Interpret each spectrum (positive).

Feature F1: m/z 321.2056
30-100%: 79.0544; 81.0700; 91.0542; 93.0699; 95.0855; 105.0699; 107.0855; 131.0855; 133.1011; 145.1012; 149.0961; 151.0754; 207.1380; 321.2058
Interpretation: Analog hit: FA 18:4;O | [M+H-H2O]+ | delta +46.0055 | +CH2O2. That gives C19H29O4+. The link is tentative. Retention time: 10.0 min.
Peak assignments: 321.2058 = C19H29O4+ precursor | 207.1380 = C13H19O2+ | 151.0754 = C9H11O2+ | 149.0961 = C10H13O+ | 145.1012 = C11H13+ | 133.1011 = C10H13+ | 131.0855 = C10H11+ | 107.0855 = C8H11+ | 105.0699 = C8H9+ | 95.0855 = C7H11+ | 93.0699 = C7H9+ | 91.0542 = C7H7+ | 81.0700 = C6H9+ | 79.0544 = C6H7+

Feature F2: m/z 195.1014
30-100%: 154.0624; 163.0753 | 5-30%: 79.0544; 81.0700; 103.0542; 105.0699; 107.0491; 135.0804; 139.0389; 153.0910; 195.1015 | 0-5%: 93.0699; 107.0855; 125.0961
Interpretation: Ion formula C11H15O3+; adduct and structure open. Confidence 1.00. Retention time: 10.0 min.
Peak assignments: 195.1015 = C11H15O3+ precursor | 163.0753 = C10H11O2+ | 154.0624 = C8H10O3+• | 153.0910 = C9H13O2+ | 139.0389 = C7H7O3+ | 135.0804 = C9H11O+ | 125.0961 = C8H13O+ | 107.0855 = C8H11+ | 107.0491 = C7H7O+ | 105.0699 = C8H9+ | 103.0542 = C8H7+ | 93.0699 = C7H9+ | 81.0700 = C6H9+ | 79.0544 = C6H7+

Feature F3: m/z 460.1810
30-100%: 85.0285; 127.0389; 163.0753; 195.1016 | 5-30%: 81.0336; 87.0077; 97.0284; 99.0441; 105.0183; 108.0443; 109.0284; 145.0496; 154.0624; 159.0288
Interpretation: Likely formula C20H26O11 ([M+NH4]+, ion C20H30NO11+). Confidence 1.00. Retention time: 10.0 min.
Chance of each structure for C20H26O11 [M+NH4]+: 0.11 C=CCc1cc(OC)c(OC2OC(COC(=O)CC(=O)O)C(O)C(O)C2O)c(OC)c1 (in silico) | 0.89 other
Peak assignments: 195.1016 = C11H15O3+ | 163.0753 = C10H11O2+ | 159.0288 = C6H7O5+ | 154.0624 = C8H10O3+• | 145.0496 = C6H9O4+ | 127.0389 = C6H7O3+ | 109.0284 = C6H5O2+ | 105.0183 = C3H5O4+ | 99.0441 = C5H7O2+ | 97.0284 = C5H5O2+ | 87.0077 = C3H3O3+ | 85.0285 = C4H5O2+ | 81.0336 = C5H5O+

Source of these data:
Organism or sample type: Solanum lycopersicum
MS platform: Q Exactive
Preparation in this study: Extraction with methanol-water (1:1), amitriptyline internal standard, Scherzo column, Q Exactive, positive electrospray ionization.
Extract: methanol-water (1:1)
Method: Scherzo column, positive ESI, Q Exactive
Material: Leaves
Study: Tomato Endophyte Positive Mode
Tags: Tomato, Endophyte
